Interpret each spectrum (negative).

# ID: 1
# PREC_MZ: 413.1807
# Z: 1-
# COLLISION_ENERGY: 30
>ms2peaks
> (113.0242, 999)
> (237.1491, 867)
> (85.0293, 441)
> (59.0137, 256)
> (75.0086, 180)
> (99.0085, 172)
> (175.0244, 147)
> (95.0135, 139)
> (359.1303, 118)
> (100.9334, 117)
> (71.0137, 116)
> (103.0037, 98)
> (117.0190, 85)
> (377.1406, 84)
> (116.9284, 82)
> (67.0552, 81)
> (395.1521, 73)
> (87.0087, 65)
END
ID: C20H29O9-; most likely C20H30O9 as [M-H]-. No structure assigned. RT = 4.8 min.
Peak formulas, by exact mass: m/z 59.0137 C2H3O2-; m/z 67.0552 C5H7-; m/z 71.0137 C3H3O2-; m/z 75.0086 C2H3O3-; m/z 85.0293 C4H5O2-; m/z 87.0087 C3H3O3-; m/z 95.0135 C5H3O2-; m/z 99.0085 C4H3O3-; m/z 103.0037 C3H3O4-; m/z 113.0242 C5H5O3-; m/z 117.0190 C4H5O4-; m/z 175.0244 C6H7O6-; m/z 237.1491 C14H21O3- (C6H8O6 lost)

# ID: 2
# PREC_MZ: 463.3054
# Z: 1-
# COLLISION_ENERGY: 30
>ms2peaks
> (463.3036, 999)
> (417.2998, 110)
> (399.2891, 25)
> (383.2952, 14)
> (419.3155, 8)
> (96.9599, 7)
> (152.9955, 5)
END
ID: The ion is C27H43O6-. RT = 4.8 min.
Peak formulas, by exact mass: m/z 383.2952 C26H39O2- (CH4O4 lost); m/z 399.2891 C26H39O3- (CH2O2 + H2O lost); m/z 417.2998 C26H41O4- (CH2O2 lost); m/z 419.3155 C26H43O4- (CO2 lost); m/z 463.3036 C27H43O6- precursor

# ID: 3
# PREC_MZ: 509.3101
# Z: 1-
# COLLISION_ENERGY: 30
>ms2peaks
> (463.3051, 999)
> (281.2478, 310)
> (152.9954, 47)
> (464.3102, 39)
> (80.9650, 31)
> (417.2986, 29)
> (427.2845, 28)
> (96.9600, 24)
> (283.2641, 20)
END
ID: The ion is C28H45O8-. RT = 4.8 min.
Peak formulas, by exact mass: m/z 281.2478 C18H33O2-; m/z 463.3051 C27H43O6- (CH2O2 lost)

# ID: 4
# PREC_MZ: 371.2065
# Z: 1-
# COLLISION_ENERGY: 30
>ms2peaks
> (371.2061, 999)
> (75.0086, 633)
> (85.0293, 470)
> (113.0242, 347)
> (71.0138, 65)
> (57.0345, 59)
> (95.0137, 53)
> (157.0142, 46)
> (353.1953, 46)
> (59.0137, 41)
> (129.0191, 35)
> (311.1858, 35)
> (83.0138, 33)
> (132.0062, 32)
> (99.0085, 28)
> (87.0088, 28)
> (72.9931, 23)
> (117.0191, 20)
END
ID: Best ion formula, uncertain: C19H31O7-. RT = 4.8 min.
Peak formulas, by exact mass: m/z 57.0345 C3H5O-; m/z 59.0137 C2H3O2-; m/z 71.0138 C3H3O2-; m/z 75.0086 C2H3O3-; m/z 83.0138 C4H3O2-; m/z 85.0293 C4H5O2-; m/z 87.0088 C3H3O3-; m/z 95.0137 C5H3O2-; m/z 99.0085 C4H3O3-; m/z 113.0242 C5H5O3-; m/z 129.0191 C5H5O4-; m/z 157.0142 C6H5O5-; m/z 311.1858 C17H27O5- (C2H4O2 lost); m/z 353.1953 C19H29O6- (H2O lost); m/z 371.2061 C19H31O7- precursor

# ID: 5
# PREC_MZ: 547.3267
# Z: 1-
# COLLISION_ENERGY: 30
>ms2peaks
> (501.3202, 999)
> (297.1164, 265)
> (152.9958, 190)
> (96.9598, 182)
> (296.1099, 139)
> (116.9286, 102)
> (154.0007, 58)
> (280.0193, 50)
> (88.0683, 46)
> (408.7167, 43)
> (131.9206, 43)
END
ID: The ion is C31H47O8-. RT = 4.8 min.
Peak formulas, by exact mass: m/z 501.3202 C30H45O6- (CH2O2 lost)

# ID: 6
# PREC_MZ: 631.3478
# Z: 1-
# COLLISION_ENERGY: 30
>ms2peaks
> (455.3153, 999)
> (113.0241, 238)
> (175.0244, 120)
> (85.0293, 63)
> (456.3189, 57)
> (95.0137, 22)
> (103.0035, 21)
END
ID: C35H51O10-; most likely C35H52O10 as [M-H]-. No structure assigned. RT = 4.8 min.
Peak formulas, by exact mass: m/z 85.0293 C4H5O2-; m/z 113.0241 C5H5O3-; m/z 175.0244 C6H7O6-; m/z 455.3153 C29H43O4- (C6H8O6 lost)

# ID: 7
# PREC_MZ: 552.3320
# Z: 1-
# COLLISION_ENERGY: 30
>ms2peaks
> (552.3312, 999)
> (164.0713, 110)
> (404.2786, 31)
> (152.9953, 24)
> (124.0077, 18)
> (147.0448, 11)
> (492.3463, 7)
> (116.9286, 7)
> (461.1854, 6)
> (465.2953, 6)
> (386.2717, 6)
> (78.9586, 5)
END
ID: C33H46NO6-; most likely C33H47NO6 as [M-H]-. No structure assigned. RT = 4.9 min.
Peak formulas, by exact mass: m/z 147.0448 C9H7O2-; m/z 164.0713 C9H10NO2-; m/z 404.2786 C24H38NO4- (C9H8O2 lost); m/z 552.3312 C33H46NO6- precursor
Chance of each structure for C33H47NO6 [M-H]-: CC(CCC(=O)NC(Cc1ccccc1)C(=O)O)C1CCC2C3C(=O)C(O)C4CC(O)CCC4(C)C3CCC12C (in silico) (0.12); CC(CCC(=O)NC(Cc1ccccc1)C(=O)O)C1CCC2C3C(O)CC4CC(O)CCC4(C)C3CC(=O)C12C (in silico) (0.09); something else (0.79)

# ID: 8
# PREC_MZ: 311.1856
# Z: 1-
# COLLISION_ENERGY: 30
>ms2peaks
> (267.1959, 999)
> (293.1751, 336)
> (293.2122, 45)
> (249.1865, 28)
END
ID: C17H27O5-; most likely C17H28O5 as [M-H]-. No structure assigned. RT = 4.9 min.
Peak formulas, by exact mass: m/z 267.1959 C16H27O3- (CO2 lost); m/z 293.1751 C17H25O4- (H2O lost)
Chance of each structure for C17H28O5 [M-H]-: 11-(2-hydroxy-3,4-dimethyl-5-oxofuran-2-yl)undecanoic acid, CC1=C(C)C(O)(CCCCCCCCCCC(=O)O)OC1=O (0.35); something else (0.65)

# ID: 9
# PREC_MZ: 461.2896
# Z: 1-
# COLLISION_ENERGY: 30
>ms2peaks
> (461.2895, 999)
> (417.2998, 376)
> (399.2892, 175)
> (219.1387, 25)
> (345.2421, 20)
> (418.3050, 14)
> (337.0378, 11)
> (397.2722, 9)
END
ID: C27H41O6-; most likely C27H42O6 as [M-H]-. No structure assigned. Likely class: Steroids and steroid derivatives. RT = 4.9 min.
Peak formulas, by exact mass: m/z 219.1387 C14H19O2-; m/z 345.2421 C22H33O3- (C5H8O3 lost); m/z 399.2892 C26H39O3- (CH2O3 lost); m/z 417.2998 C26H41O4- (CO2 lost); m/z 461.2895 C27H41O6- precursor

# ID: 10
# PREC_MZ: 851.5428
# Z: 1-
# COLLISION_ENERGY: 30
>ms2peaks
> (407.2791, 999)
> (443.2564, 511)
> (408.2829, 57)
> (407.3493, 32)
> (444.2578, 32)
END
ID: The ion is C48H80ClO10-. This ion alone may not settle the call. RT = 4.9 min.
Peak formulas, by exact mass: m/z 407.2791 C24H39O5-; m/z 443.2564 C24H40ClO5-

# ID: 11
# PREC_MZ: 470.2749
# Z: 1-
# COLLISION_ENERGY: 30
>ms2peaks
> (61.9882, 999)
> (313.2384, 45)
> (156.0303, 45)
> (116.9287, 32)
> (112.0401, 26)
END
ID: The ion is C24H40NO8-. RT = 4.9 min.
Peak formulas, by exact mass: m/z 156.0303 C6H6NO4-; m/z 313.2384 C18H33O4- (C6H7NO4 lost)

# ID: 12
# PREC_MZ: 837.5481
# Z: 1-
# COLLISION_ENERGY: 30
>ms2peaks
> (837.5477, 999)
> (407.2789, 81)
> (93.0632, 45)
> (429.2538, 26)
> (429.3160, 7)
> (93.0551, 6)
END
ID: The ion is C48H78NaO10-. This ion alone may not settle the call. RT = 4.9 min.
Peak formulas, by exact mass: m/z 93.0551 C3H9O3-; m/z 407.2789 C24H39O5-; m/z 429.3160 C31H41O-; m/z 837.5477 C48H78NaO10- precursor

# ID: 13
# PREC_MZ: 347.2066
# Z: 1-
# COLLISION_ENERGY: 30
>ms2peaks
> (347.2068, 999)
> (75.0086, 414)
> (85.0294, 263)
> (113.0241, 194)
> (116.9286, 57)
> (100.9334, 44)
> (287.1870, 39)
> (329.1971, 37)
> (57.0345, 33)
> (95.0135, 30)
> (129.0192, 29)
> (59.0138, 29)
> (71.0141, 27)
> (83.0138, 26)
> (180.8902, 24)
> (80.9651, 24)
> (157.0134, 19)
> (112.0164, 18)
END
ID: C17H31O7-; most likely C17H32O7 as [M-H]-. No structure assigned. RT = 5.0 min.
Peak formulas, by exact mass: m/z 57.0345 C3H5O-; m/z 59.0138 C2H3O2-; m/z 71.0141 C3H3O2-; m/z 75.0086 C2H3O3-; m/z 83.0138 C4H3O2-; m/z 85.0294 C4H5O2-; m/z 95.0135 C5H3O2-; m/z 113.0241 C5H5O3-; m/z 129.0192 C5H5O4-; m/z 157.0134 C6H5O5- (C11H26O2 lost); m/z 329.1971 C17H29O6- (H2O lost); m/z 347.2068 C17H31O7- precursor

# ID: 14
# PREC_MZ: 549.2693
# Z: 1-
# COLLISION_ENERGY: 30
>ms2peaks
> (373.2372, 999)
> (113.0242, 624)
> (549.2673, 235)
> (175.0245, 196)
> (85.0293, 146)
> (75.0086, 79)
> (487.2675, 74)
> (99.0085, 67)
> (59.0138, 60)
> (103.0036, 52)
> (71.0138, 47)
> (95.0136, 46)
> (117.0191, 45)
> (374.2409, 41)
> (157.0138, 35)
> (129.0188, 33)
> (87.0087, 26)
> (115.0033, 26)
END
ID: C29H41O10-; most likely C29H42O10 as [M-H]-. No structure assigned. RT = 5.0 min.
Peak formulas, by exact mass: m/z 59.0138 C2H3O2-; m/z 71.0138 C3H3O2-; m/z 75.0086 C2H3O3-; m/z 85.0293 C4H5O2-; m/z 95.0136 C5H3O2-; m/z 99.0085 C4H3O3-; m/z 103.0036 C3H3O4-; m/z 113.0242 C5H5O3-; m/z 117.0191 C4H5O4-; m/z 175.0245 C6H7O6-; m/z 373.2372 C23H33O4- (C6H8O6 lost); m/z 549.2673 C29H41O10- precursor

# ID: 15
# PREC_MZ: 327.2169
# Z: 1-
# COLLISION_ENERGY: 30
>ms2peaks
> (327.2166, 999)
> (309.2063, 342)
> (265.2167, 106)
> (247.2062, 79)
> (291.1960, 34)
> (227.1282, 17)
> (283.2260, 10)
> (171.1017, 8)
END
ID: C18H31O5-; most likely C18H32O5 as [M-H]-. No structure assigned. RT = 5.0 min.
Peak formulas, by exact mass: m/z 227.1282 C12H19O4- (C6H12O lost); m/z 247.2062 C17H27O- (CH4O4 lost); m/z 265.2167 C17H29O2- (CH2O3 lost); m/z 291.1960 C18H27O3- (2 H2O lost); m/z 309.2063 C18H29O4- (H2O lost); m/z 327.2166 C18H31O5- precursor

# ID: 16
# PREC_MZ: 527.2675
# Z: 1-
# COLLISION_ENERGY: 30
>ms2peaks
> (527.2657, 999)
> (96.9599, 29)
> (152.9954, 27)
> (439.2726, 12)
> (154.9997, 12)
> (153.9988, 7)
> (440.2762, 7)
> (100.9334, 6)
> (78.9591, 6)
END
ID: Unknown. RT = 5.0 min

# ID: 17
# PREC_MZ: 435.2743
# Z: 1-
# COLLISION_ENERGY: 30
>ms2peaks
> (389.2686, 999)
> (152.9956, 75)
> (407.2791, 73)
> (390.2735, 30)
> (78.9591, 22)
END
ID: The ion is C25H39O6-. Likely class: Steroids and steroid derivatives. RT = 5.1 min.
Peak formulas, by exact mass: m/z 389.2686 C24H37O4- (CH2O2 lost); m/z 407.2791 C24H39O5- (CO lost)

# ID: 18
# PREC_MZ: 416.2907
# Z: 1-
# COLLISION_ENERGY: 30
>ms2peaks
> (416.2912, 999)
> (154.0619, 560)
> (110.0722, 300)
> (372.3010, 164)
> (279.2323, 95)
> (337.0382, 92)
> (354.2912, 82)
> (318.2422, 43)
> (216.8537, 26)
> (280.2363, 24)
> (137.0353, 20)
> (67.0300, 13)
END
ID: C24H38N3O3-; most likely C24H39N3O3 as [M-H]-. No structure assigned. RT = 5.1 min.
Peak formulas, by exact mass: m/z 110.0722 C5H8N3-; m/z 154.0619 C6H8N3O2-; m/z 279.2323 C18H31O2- (C6H7N3O lost); m/z 318.2422 C20H32NO2- (C4H6N2O lost); m/z 354.2912 C23H36N3- (CH2O3 lost); m/z 372.3010 C23H38N3O- (CO2 lost); m/z 416.2912 C24H38N3O3- precursor
Chance of each structure for C24H39N3O3 [M-H]-: His-C18:2, CCCCCC=CCC=CCCCCCCCC(=O)NC(Cc1ncc[nH]1)C(=O)O (0.17); something else (0.83)

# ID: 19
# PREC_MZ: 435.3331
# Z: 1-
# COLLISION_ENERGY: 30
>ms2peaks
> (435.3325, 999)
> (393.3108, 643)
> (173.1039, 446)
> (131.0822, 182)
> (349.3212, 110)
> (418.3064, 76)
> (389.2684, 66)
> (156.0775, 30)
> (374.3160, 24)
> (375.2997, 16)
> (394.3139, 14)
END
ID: The ion is C24H43N4O3-. Likely class: Carboxylic acids and derivatives. RT = 5.1 min.
Peak formulas, by exact mass: m/z 131.0822 C5H11N2O2-; m/z 156.0775 C6H10N3O2-; m/z 173.1039 C6H13N4O2-; m/z 349.3212 C22H41N2O- (C2H2N2O2 lost); m/z 389.2684 C22H35N3O3-•; m/z 393.3108 C23H41N2O3- (CH2N2 lost); m/z 418.3064 C24H40N3O3- (NH3 lost); m/z 435.3325 C24H43N4O3- precursor

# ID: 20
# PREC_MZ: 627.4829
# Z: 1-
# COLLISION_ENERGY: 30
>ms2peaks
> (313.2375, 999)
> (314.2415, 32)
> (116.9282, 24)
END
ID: The ion is C36H67O8-. Likely class: Fatty Acyls. RT = 5.1 min.
Peak formulas, by exact mass: m/z 313.2375 C18H33O4-

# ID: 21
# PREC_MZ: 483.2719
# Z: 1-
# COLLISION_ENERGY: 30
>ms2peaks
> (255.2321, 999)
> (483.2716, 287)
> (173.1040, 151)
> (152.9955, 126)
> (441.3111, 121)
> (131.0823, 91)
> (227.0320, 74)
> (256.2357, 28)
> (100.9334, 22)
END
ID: Level 3: LPG 16:0 | C22H45O9P | [M-H]-. RT = 5.1 min.
Peak formulas, by exact mass: m/z 152.9955 C3H6O5P-; m/z 227.0320 C6H12O7P-; m/z 255.2321 C16H31O2-; m/z 483.2716 C22H44O9P- precursor

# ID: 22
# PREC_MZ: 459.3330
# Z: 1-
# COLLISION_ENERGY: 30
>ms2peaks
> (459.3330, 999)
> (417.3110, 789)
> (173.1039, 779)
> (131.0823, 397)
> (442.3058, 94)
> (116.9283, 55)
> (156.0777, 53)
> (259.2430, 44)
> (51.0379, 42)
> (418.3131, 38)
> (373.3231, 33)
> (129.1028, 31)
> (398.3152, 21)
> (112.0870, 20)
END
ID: Level 3: related to the [M-H]- ion of Arg-DCA, CC(CCC(=O)NC(CCCN=C(N)N)C(=O)O)C1CCC2C3CCC4CC(O)CCC4(C)C3CC(O)C12C, with -C4H8O2 (-88.0524 Da). So [M-H]- of C26H44N4O3. The formula is firmer than the structure. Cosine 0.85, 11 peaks. RT = 5.1 min.
Peak formulas, by exact mass: m/z 112.0870 C5H10N3-; m/z 129.1028 C6H13N2O-; m/z 131.0823 C5H11N2O2-; m/z 156.0777 C6H10N3O2-; m/z 173.1039 C6H13N4O2-; m/z 417.3110 C25H41N2O3- (CH2N2 lost); m/z 442.3058 C26H40N3O3- (NH3 lost); m/z 459.3330 C26H43N4O3- precursor

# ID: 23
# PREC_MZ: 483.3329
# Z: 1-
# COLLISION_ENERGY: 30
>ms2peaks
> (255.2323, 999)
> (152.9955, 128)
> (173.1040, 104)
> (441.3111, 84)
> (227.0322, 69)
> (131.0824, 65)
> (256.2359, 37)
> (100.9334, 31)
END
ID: C28H43N4O3-; most likely C28H44N4O3 as [M-H]-. No structure assigned. RT = 5.1 min.
Peak formulas, by exact mass: m/z 131.0824 C5H11N2O2-; m/z 173.1040 C6H13N4O2-; m/z 255.2323 C16H31O2-; m/z 441.3111 C27H41N2O3- (CH2N2 lost)

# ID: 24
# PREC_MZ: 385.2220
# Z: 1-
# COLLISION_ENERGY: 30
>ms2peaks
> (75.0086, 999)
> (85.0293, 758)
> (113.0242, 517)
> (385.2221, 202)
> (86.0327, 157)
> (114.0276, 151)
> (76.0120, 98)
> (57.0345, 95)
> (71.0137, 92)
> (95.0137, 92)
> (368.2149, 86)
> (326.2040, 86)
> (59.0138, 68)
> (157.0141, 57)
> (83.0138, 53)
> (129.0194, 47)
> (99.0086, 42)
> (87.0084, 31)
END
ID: The ion is C20H33O7-. RT = 5.1 min.
Peak formulas, by exact mass: m/z 57.0345 C3H5O-; m/z 59.0138 C2H3O2-; m/z 71.0137 C3H3O2-; m/z 75.0086 C2H3O3-; m/z 83.0138 C4H3O2-; m/z 85.0293 C4H5O2-; m/z 95.0137 C5H3O2-; m/z 99.0086 C4H3O3-; m/z 113.0242 C5H5O3-; m/z 129.0194 C5H5O4-; m/z 157.0141 C6H5O5-; m/z 385.2221 C20H33O7- precursor

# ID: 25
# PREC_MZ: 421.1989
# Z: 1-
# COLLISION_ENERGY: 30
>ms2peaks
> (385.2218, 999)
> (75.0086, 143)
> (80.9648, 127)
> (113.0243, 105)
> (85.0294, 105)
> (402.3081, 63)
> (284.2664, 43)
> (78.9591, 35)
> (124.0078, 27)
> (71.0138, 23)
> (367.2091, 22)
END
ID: C20H34ClO7-; most likely C20H34O7 as [M+Cl]-. No structure assigned. This ion alone may not settle the call. RT = 5.1 min.
Peak formulas, by exact mass: m/z 75.0086 C2H3O3-; m/z 85.0294 C4H5O2-; m/z 113.0243 C5H5O3-; m/z 385.2218 C20H33O7- (HCl lost)

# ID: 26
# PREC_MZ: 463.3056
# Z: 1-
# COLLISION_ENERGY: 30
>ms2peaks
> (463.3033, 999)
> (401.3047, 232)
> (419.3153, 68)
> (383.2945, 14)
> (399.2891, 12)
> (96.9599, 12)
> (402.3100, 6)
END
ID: The ion is C27H43O6-. RT = 5.2 min.
Peak formulas, by exact mass: m/z 383.2945 C26H39O2- (CH4O4 lost); m/z 399.2891 C26H39O3- (CH2O2 + H2O lost); m/z 401.3047 C26H41O3- (CH2O3 lost); m/z 419.3153 C26H43O4- (CO2 lost); m/z 463.3033 C27H43O6- precursor

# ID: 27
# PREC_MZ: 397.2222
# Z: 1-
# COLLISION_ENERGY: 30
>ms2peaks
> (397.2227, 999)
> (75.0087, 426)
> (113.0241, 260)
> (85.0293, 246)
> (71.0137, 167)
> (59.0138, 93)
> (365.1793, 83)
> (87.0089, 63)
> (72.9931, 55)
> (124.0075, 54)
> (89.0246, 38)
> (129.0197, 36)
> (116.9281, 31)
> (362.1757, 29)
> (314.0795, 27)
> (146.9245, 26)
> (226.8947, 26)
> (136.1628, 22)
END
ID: The ion is C21H33O7-. RT = 5.2 min.
Peak formulas, by exact mass: m/z 59.0138 C2H3O2-; m/z 71.0137 C3H3O2-; m/z 72.9931 C2HO3-; m/z 75.0087 C2H3O3-; m/z 85.0293 C4H5O2-; m/z 87.0089 C3H3O3-; m/z 89.0246 C3H5O3-; m/z 113.0241 C5H5O3-; m/z 129.0197 C5H5O4-; m/z 397.2227 C21H33O7- precursor

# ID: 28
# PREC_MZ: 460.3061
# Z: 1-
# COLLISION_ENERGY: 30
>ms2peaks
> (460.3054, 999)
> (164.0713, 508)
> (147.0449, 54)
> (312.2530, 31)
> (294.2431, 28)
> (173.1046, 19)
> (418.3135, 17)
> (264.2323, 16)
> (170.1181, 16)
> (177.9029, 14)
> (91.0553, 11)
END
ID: C27H42NO5-; most likely C27H43NO5 as [M-H]-. No structure assigned. RT = 5.2 min.
Peak formulas, by exact mass: m/z 147.0449 C9H7O2-; m/z 164.0713 C9H10NO2-; m/z 294.2431 C18H32NO2- (C9H10O3 lost); m/z 312.2530 C18H34NO3- (C9H8O2 lost); m/z 460.3054 C27H42NO5- precursor
Chance of each structure for C27H43NO5 [M-H]-: O=C(CCCCCCCC1OC1CCCCCCCCO)NC(Cc1ccccc1)C(=O)O (in silico) (0.17); something else (0.83)

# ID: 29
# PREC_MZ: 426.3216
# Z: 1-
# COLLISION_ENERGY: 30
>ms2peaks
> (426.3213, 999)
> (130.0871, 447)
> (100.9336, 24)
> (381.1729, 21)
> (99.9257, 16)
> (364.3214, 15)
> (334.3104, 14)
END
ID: C24H44NO5-; most likely C24H45NO5 as [M-H]-. No structure assigned. RT = 5.2 min.
Peak formulas, by exact mass: m/z 130.0871 C6H12NO2-; m/z 426.3213 C24H44NO5- precursor
Chance of each structure for C24H45NO5 [M-H]-: CC(C)CC(NC(=O)CCCCCCCC1OC1CCCCCCCCO)C(=O)O (in silico) (0.09); CCC(C)C(NC(=O)CCCCCCCC1OC1CCCCCCCCO)C(=O)O (in silico) (0.08); something else (0.83)

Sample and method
Species: Mus musculus
Instrument: Thermo Orbitrap Exploris 120
Extract: 80% methanol-water
Material: ileal contents
Treatment: sodium fluoride (gavage)
Dose: 12 mg/kg
Time: 8 weeks
Strain: C57BL/6J
Project: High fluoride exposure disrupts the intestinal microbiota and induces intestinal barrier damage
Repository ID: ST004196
